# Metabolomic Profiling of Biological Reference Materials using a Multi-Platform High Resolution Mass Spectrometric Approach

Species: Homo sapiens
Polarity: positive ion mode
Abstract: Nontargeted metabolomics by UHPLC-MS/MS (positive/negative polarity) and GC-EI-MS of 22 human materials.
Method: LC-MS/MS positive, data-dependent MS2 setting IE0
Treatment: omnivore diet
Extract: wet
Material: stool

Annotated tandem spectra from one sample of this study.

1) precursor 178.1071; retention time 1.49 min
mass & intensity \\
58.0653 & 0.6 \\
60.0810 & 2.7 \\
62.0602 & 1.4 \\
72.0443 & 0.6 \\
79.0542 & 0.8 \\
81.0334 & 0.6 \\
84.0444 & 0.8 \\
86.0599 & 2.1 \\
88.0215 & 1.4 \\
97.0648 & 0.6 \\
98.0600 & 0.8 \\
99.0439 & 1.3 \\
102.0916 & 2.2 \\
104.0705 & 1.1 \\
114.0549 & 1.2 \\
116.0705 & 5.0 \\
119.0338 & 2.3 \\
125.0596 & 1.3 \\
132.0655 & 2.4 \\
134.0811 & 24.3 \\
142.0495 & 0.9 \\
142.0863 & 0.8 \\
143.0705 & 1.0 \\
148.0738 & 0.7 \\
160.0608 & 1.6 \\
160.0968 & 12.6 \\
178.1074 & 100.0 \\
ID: Ion formula C7H16NO4+; adduct and structure open. Confidence 1.00.
Fragment ions: 60.0810: C3H10N+ | 62.0602: C2H8NO+ | 86.0599: C4H8NO+ (loss of C3H8O3) | 99.0439: C5H7O2+ (loss of C2H9NO2) | 102.0916: C5H12NO+ (loss of C2H4O3) | 104.0705: C4H10NO2+ (loss of C3H6O2) | 114.0549: C5H8NO2+ (loss of C2H8O2) | 116.0705: C5H10NO2+ (loss of C2H6O2) | 119.0338: C4H7O4+ (loss of C3H9N) | 125.0596: C7H9O2+ (loss of 2 H2O + NH3) | 132.0655: C5H10NO3+ (loss of C2H6O) | 134.0811: C5H12NO3+ (loss of C2H4O) | 143.0705: C7H11O3+ (loss of H2O + NH3) | 160.0968: C7H14NO3+ (loss of H2O) | 178.1074: precursor

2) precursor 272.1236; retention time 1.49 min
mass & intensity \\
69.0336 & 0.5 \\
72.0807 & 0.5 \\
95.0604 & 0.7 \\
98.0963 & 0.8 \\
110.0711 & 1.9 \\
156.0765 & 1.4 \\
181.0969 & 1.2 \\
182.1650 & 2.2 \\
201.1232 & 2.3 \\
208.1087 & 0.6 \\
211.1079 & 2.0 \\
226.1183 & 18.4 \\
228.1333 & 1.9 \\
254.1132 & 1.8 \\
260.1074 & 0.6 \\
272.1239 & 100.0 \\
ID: Ion formula C11H18N3O5+; adduct and structure open. Confidence 1.00.
Fragment ions: 98.0963: C6H12N+ | 110.0711: C5H8N3+ | 156.0765: C6H10N3O2+ | 181.0969: C9H13N2O2+ (loss of C2H5NO3) | 201.1232: C9H17N2O3+ (loss of C2HNO2) | 211.1079: C10H15N2O3+ (loss of CH3NO2) | 226.1183: C10H16N3O3+ (loss of CH2O2) | 228.1333: C10H18N3O3+ (loss of CO2) | 254.1132: C11H16N3O4+ (loss of H2O) | 272.1239: precursor

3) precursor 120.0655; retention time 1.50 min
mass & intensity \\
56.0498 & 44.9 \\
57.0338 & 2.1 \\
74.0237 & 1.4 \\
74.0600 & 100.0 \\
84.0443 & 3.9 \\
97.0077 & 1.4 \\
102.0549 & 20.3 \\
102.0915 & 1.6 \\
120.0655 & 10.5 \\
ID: Ion C4H10NO3+, likely [M+H]+ of C4H9NO3; structure open. Likely class: Carboxylic acids and derivatives. Confidence 1.00.
Ranked candidates for C4H9NO3 [M+H]+: threonine, CC(O)C(N)C(=O)O (0.10) | not listed (0.90)
Fragment ions: 56.0498: C3H6N+ (loss of CH2O2 + H2O) | 74.0600: C3H8NO+ (loss of CH2O2) | 102.0549: C4H8NO2+ (loss of H2O) | 120.0655: precursor

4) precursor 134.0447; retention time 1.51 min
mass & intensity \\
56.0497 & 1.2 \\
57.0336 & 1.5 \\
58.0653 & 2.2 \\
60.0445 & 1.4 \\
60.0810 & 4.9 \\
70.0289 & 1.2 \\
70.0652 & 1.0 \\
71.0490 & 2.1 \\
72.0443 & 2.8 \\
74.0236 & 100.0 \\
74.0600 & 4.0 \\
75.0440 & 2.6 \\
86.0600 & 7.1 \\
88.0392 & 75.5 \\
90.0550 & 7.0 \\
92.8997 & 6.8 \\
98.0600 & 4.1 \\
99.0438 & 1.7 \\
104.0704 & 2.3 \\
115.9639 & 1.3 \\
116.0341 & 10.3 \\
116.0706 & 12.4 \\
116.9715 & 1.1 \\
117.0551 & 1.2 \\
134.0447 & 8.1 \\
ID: C4H7NO4, seen as [M+H]+. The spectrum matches Aspartic acid, NC(CC(=O)O)C(=O)O (MSI level 2). (Organic acids and derivatives > Carboxylic acids and derivatives).
Fragment ions: 70.0289: C3H4NO+ (loss of CH2O2 + H2O) | 74.0236: C2H4NO2+ (loss of C2H4O2) | 88.0392: C3H6NO2+ (loss of CH2O2) | 116.0341: C4H6NO3+ (loss of H2O) | 134.0447: precursor

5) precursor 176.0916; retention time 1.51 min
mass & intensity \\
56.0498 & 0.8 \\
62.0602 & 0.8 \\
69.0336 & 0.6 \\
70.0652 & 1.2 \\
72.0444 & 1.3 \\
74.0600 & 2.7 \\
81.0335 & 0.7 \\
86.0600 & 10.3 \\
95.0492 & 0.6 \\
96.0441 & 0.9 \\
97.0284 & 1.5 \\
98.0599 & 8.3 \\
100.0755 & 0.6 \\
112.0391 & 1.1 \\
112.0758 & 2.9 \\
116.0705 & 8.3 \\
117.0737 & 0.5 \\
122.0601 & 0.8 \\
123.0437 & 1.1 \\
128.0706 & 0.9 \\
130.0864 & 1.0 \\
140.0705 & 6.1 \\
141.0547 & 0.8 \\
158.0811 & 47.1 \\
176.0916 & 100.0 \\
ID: Ion formula C7H14NO4+; adduct and structure open. Confidence 1.00.
Fragment ions: 74.0600: C3H8NO+ | 86.0600: C4H8NO+ (loss of C3H6O3) | 98.0599: C5H8NO+ (loss of C2H6O3) | 112.0758: C6H10NO+ (loss of CH2O2 + H2O) | 116.0705: C5H10NO2+ (loss of C2H4O2) | 140.0705: C7H10NO2+ (loss of 2 H2O) | 158.0811: C7H12NO3+ (loss of H2O) | 176.0916: precursor

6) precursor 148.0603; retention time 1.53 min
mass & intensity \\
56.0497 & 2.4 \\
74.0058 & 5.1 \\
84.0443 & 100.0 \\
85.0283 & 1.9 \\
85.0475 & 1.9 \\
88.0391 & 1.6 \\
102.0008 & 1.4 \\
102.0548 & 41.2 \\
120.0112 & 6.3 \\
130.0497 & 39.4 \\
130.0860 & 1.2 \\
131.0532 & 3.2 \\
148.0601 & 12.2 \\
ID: Putatively glutamic acid (C5H9NO4, [M+H]+): C(=O)(O)CCC(N)C(=O)O. Belongs to Organic acids and derivatives / Carboxylic acids and derivatives.
Fragment ions: 56.0497: C3H6N+ (loss of C2H4O4) | 84.0443: C4H6NO+ (loss of CH2O2 + H2O) | 85.0283: C4H5O2+ (loss of CH5NO2) | 102.0548: C4H8NO2+ (loss of CH2O2) | 130.0497: C5H8NO3+ (loss of H2O) | 148.0601: precursor

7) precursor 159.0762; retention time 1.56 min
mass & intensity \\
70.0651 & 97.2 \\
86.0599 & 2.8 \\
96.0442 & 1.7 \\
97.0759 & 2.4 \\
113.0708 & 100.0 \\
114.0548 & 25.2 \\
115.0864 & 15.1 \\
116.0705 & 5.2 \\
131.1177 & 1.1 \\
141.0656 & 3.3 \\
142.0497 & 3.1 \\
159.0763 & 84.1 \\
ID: Ion formula C6H11N2O3+; adduct and structure open. Likely class: Carboxylic acids and derivatives. Confidence 1.00.
Fragment ions: 70.0651: C4H8N+ (loss of C2H3NO3) | 113.0708: C5H9N2O+ (loss of CH2O2) | 114.0548: C5H8NO2+ (loss of CH3NO) | 115.0864: C5H11N2O+ (loss of CO2) | 116.0705: C5H10NO2+ (loss of HNCO) | 159.0763: precursor

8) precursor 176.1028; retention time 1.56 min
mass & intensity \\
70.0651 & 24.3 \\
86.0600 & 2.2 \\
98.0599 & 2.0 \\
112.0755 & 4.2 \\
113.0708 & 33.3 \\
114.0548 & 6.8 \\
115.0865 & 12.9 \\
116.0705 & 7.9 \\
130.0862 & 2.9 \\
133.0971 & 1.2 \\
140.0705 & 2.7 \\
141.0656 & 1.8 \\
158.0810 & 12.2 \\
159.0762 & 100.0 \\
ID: Citrulline, C6H13N3O3, [M+H]+, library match (level 2). SMILES C(CNC(N)=O)CC(N)C(=O)O. Compound class: Organic acids and derivatives / Carboxylic acids and derivatives.
Fragment ions: 70.0651: C4H8N+ | 113.0708: C5H9N2O+ (loss of CH5NO2) | 114.0548: C5H8NO2+ (loss of CH6N2O) | 115.0865: C5H11N2O+ (loss of CH3NO2) | 116.0705: C5H10NO2+ from *CCCC(N)C(=O)O | 133.0971: C5H13N2O2+ (loss of HNCO) | 159.0762: C6H11N2O3+ (loss of NH3)

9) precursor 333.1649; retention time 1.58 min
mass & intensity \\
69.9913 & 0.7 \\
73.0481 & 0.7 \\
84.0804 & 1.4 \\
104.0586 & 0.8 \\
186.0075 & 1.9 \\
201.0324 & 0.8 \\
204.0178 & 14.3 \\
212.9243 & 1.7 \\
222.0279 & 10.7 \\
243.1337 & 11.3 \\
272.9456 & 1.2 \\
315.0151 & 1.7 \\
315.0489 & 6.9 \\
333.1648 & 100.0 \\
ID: Unknown.

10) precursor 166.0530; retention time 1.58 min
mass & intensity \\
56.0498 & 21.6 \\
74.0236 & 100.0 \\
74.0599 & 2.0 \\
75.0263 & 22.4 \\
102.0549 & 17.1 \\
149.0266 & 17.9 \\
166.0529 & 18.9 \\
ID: C5H11NO3S, seen as [M+H]+. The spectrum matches Methionine sulfoxide, CS(=O)CCC(N)C(=O)O (MSI level 2). Belongs to Organic acids and derivatives > Carboxylic acids and derivatives.
Fragment ions: 56.0498: C3H6N+ | 74.0236: C2H4NO2+ (loss of C3H8OS) | 74.0599: C3H8NO+ (loss of C2H4O2S) | 102.0549: C4H8NO2+ from *CCC(N)C(=O)O | 149.0266: C5H9O3S+ (loss of NH3) | 166.0529: precursor

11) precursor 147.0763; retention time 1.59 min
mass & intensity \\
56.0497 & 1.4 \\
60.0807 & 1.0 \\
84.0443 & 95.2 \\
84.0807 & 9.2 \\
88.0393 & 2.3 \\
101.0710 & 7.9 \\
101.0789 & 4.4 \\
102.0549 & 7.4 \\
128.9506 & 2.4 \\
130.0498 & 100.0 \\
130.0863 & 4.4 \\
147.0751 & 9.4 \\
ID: Putatively Glutamine (C5H10N2O3, [M+H]+): NC(=O)CCC(N)C(=O)O. (Carboxylic acids and derivatives).
Fragment ions: 56.0497: C3H6N+ (loss of C2H5NO3) | 84.0443: C4H6NO+ (loss of CH5NO2) | 101.0710: C4H9N2O+ (loss of CH2O2) | 102.0549: C4H8NO2+ (loss of CH3NO) | 130.0498: C5H8NO3+ (loss of NH3) | 147.0751: precursor

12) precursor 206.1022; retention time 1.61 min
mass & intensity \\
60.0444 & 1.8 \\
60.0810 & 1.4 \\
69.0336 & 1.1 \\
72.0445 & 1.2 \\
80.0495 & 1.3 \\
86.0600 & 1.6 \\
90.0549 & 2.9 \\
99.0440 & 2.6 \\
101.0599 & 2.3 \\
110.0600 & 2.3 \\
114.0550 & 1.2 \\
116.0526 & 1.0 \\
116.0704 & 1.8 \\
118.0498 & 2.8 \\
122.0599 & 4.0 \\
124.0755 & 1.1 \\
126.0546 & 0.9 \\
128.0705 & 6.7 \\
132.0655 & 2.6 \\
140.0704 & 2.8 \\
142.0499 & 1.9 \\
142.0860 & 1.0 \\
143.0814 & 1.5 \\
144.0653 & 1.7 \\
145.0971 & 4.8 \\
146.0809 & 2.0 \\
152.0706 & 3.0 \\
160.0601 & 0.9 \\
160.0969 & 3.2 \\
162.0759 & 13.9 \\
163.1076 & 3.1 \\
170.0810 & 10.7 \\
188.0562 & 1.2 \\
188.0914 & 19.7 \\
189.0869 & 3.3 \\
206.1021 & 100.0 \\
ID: Ion formula C8H16NO5+; adduct and structure open. Confidence 0.99.
Fragment ions: 60.0444: C2H6NO+ | 60.0810: C3H10N+ | 69.0336: C4H5O+ | 72.0445: C3H6NO+ | 80.0495: C5H6N+ | 86.0600: C4H8NO+ | 90.0549: C3H8NO2+ | 99.0440: C5H7O2+ | 101.0599: C5H9O2+ | 110.0600: C6H8NO+ (loss of C2H8O4) | 114.0550: C5H8NO2+ (loss of C3H8O3) | 116.0704: C5H10NO2+ (loss of C3H6O3) | 118.0498: C4H8NO3+ (loss of C4H8O2) | 122.0599: C7H8NO+ (loss of CH8O4) | 124.0755: C7H10NO+ (loss of CH6O4) | 126.0546: C6H8NO2+ (loss of C2H8O3) | 128.0705: C6H10NO2+ (loss of C2H6O3) | 132.0655: C5H10NO3+ (loss of C3H6O2) | 140.0704: C7H10NO2+ (loss of CH6O3) | 142.0499: C6H8NO3+ (loss of C2H8O2) | 142.0860: C7H12NO2+ (loss of CH2O2 + H2O) | 144.0653: C6H10NO3+ (loss of C2H6O2) | 146.0809: C6H12NO3+ (loss of C2H4O2) | 152.0706: C8H10NO2+ (loss of 3 H2O) | 160.0601: C6H10NO4+ (loss of C2H6O) | 160.0969: C7H14NO3+ (loss of CH2O2) | 162.0759: C6H12NO4+ (loss of C2H4O) | 170.0810: C8H12NO3+ (loss of 2 H2O) | 188.0914: C8H14NO4+ (loss of H2O) | 206.1021: precursor

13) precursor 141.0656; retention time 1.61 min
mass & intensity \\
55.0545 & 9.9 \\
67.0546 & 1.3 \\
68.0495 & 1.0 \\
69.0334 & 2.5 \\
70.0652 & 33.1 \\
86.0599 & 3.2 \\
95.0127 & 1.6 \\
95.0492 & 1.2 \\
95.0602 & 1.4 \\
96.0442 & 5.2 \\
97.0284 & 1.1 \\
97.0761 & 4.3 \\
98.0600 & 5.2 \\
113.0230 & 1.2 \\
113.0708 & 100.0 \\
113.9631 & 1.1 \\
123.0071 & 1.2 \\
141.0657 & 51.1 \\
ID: Ion formula C6H9N2O2+; adduct and structure open. Confidence 1.00.
Fragment ions: 55.0545: C4H7+ (loss of C2H2N2O2) | 70.0652: C4H8N+ (loss of C2HNO2) | 96.0442: C5H6NO+ (loss of CH3NO) | 97.0761: C5H9N2+ (loss of CO2) | 98.0600: C5H8NO+ (loss of HNCO) | 113.0708: C5H9N2O+ (loss of CO) | 141.0657: precursor

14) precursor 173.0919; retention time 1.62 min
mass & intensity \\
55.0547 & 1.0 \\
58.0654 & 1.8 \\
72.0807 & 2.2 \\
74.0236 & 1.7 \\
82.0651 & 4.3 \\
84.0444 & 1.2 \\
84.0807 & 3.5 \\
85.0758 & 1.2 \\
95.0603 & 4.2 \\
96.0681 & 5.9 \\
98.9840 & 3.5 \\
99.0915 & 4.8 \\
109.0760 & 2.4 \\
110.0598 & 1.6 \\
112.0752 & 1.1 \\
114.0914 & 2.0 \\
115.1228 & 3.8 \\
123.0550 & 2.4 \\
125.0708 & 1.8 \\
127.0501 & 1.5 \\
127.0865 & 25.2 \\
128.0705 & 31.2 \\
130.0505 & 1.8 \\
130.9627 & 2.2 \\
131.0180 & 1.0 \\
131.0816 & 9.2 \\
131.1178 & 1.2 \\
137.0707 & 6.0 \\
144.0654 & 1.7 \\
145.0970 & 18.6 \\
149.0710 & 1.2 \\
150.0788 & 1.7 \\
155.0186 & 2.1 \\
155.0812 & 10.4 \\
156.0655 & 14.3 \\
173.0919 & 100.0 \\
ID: Ion formula C7H13N2O3+; adduct and structure open. Confidence 0.98.
Fragment ions: 58.0654: C3H8N+ | 72.0807: C4H10N+ | 74.0236: C2H4NO2+ (loss of C5H9NO) | 82.0651: C5H8N+ (loss of C2H5NO3) | 84.0807: C5H10N+ (loss of C2H3NO3) | 95.0603: C5H7N2+ (loss of C2H6O3) | 99.0915: C5H11N2+ (loss of C2H2O3) | 109.0760: C6H9N2+ (loss of CH2O2 + H2O) | 110.0598: C6H8NO+ (loss of CH5NO2) | 114.0914: C6H12NO+ (loss of CHNO2) | 123.0550: C6H7N2O+ (loss of CH6O2) | 125.0708: C6H9N2O+ (loss of CH4O2) | 127.0501: C5H7N2O2+ (loss of C2H6O) | 127.0865: C6H11N2O+ (loss of CH2O2) | 128.0705: C6H10NO2+ (loss of CH3NO) | 130.0505: C5H8NO3+ (loss of C2H5N) | 131.0816: C5H11N2O2+ (loss of C2H2O) | 137.0707: C7H9N2O+ (loss of 2 H2O) | 144.0654: C6H10NO3+ (loss of CH3N) | 145.0970: C6H13N2O2+ (loss of CO) | 155.0812: C7H11N2O2+ (loss of H2O) | 156.0655: C7H10NO3+ (loss of NH3) | 173.0919: precursor

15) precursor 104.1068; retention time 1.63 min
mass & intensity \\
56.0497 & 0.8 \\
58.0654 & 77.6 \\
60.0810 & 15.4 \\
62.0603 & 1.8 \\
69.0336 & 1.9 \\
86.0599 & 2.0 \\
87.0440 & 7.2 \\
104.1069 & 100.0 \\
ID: Ion formula C5H14NO+; adduct and structure open. Likely class: Organonitrogen compounds. Confidence 1.00.
Fragment ions: 58.0654: C3H8N+ (loss of C2H6O) | 60.0810: C3H10N+ (loss of C2H4O) | 104.1069: precursor

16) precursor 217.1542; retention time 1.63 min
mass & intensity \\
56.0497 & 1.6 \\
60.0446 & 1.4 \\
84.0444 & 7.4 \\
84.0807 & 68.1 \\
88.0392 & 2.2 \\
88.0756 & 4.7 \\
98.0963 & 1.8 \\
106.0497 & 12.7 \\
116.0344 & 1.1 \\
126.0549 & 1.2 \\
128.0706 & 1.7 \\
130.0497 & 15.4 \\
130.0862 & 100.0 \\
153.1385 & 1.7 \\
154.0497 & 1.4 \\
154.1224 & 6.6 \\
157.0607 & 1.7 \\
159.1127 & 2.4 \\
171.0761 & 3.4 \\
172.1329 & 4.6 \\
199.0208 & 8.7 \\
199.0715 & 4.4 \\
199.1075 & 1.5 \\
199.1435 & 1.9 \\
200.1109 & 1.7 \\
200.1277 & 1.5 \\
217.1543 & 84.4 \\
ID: Ion formula C10H21N2O3+; adduct and structure open. Likely class: Carboxylic acids and derivatives. Confidence 1.00.
Fragment ions: 84.0444: C4H6NO+ | 84.0807: C5H10N+ | 88.0756: C4H10NO+ | 106.0497: C3H8NO3+ | 130.0497: C5H8NO3+ (loss of C5H13N) | 130.0862: C6H12NO2+ (loss of C4H9NO) | 154.1224: C9H16NO+ (loss of CH5NO2) | 172.1329: C9H18NO2+ (loss of CH3NO) | 217.1543: precursor

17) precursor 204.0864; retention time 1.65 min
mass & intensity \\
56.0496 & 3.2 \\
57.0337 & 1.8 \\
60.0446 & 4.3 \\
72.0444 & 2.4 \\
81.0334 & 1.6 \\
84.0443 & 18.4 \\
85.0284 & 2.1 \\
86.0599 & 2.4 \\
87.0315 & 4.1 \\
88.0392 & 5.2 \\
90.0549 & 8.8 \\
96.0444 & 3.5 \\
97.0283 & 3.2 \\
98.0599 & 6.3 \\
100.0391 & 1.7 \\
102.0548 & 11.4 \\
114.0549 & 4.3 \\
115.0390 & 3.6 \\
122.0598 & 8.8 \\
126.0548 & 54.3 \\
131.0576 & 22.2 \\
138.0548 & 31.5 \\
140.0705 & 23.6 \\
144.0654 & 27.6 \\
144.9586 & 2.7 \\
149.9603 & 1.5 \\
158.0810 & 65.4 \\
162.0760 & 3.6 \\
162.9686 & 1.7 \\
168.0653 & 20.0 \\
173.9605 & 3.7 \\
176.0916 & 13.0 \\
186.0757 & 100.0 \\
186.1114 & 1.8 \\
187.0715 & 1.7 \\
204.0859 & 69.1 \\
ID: Ion formula C8H14NO5+; adduct and structure open. Confidence 1.00.
Fragment ions: 60.0446: C2H6NO+ | 84.0443: C4H6NO+ | 88.0392: C3H6NO2+ | 90.0549: C3H8NO2+ | 98.0599: C5H8NO+ | 102.0548: C4H8NO2+ | 114.0549: C5H8NO2+ (loss of C3H6O3) | 122.0598: C7H8NO+ (loss of CH6O4) | 126.0548: C6H8NO2+ (loss of C2H6O3) | 138.0548: C7H8NO2+ (loss of CH6O3) | 140.0705: C7H10NO2+ (loss of CH2O2 + H2O) | 144.0654: C6H10NO3+ (loss of C2H4O2) | 158.0810: C7H12NO3+ (loss of CH2O2) | 168.0653: C8H10NO3+ (loss of 2 H2O) | 176.0916: C7H14NO4+ (loss of CO) | 186.0757: C8H12NO4+ (loss of H2O) | 204.0859: precursor

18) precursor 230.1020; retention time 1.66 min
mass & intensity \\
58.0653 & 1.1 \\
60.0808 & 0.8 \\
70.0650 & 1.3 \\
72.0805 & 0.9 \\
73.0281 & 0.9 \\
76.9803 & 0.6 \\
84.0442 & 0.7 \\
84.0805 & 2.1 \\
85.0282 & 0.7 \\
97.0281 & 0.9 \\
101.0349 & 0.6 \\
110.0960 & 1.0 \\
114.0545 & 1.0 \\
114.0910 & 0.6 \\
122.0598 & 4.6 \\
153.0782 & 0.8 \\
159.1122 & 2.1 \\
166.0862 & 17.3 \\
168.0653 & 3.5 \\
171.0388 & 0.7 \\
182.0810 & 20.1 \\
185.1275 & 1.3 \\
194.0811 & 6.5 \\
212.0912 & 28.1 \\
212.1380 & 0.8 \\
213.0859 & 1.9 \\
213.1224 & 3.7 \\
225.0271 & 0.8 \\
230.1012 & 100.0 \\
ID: Ion C10H16NO5+, likely [M+H]+ of C10H15NO5; structure open. Confidence 0.93.
Ranked candidates for C10H15NO5 [M+H]+: CC1OC(=O)C2(CO)N(C)C(=O)C(C)C12O (0.10) | Cc1ncc(CO)c(C(O)C(O)CO)c1O (0.09) | not listed (0.81)
Fragment ions: 70.0650: C4H8N+ | 84.0805: C5H10N+ | 122.0598: C7H8NO+ | 166.0862: C9H12NO2+ (loss of CH2O2 + H2O) | 168.0653: C8H10NO3+ (loss of C2H6O2) | 182.0810: C9H12NO3+ (loss of CH4O2) | 194.0811: C10H12NO3+ (loss of 2 H2O) | 212.0912: C10H14NO4+ (loss of H2O) | 230.1012: precursor
